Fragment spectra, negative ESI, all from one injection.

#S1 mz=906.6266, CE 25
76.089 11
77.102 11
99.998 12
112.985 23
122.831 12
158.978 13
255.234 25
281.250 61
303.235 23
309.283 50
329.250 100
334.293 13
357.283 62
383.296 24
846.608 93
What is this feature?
Fragments are those of a phosphatidylcholine. Mass fits PC 42:6, C50H88NO8P, as [M+HCOO]-. Only the total of carbons and double bonds is known. Eluted at 645 s.

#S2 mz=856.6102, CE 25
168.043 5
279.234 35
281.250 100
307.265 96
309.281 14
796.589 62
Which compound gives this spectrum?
PC 18:1_20:2, C46H86NO8P, [M+HCOO]-; phosphatidylcholine by its class-specific fragments. Eluted at 646 s.

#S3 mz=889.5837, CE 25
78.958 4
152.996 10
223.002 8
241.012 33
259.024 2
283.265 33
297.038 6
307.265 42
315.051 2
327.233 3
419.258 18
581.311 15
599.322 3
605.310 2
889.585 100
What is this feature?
phosphatidylinositol; PI 18:0_20:2; C47H87O13P; [M-H]-. Chain lengths come from the fragments; sn-positions and double-bond positions are open. Eluted at 646 s.

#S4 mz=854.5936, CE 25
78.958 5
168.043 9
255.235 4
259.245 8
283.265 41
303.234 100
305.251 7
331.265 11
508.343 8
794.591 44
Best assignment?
Lipid PC 38:4 (C46H84NO8P, [M+HCOO]-); chains and positions are not fixed. Eluted at 647 s.

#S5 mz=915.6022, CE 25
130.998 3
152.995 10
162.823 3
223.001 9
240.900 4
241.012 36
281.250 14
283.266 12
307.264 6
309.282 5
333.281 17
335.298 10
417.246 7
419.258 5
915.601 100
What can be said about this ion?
[M-H]- of PI 40:3, C49H89O13P (rule-based lipid annotation). Sum composition; the individual chains are not resolved. Eluted at 647 s.

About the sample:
Organism or sample type: Homo sapiens
Instrument: ABI Sciex 6600 TripleTOF
Preparation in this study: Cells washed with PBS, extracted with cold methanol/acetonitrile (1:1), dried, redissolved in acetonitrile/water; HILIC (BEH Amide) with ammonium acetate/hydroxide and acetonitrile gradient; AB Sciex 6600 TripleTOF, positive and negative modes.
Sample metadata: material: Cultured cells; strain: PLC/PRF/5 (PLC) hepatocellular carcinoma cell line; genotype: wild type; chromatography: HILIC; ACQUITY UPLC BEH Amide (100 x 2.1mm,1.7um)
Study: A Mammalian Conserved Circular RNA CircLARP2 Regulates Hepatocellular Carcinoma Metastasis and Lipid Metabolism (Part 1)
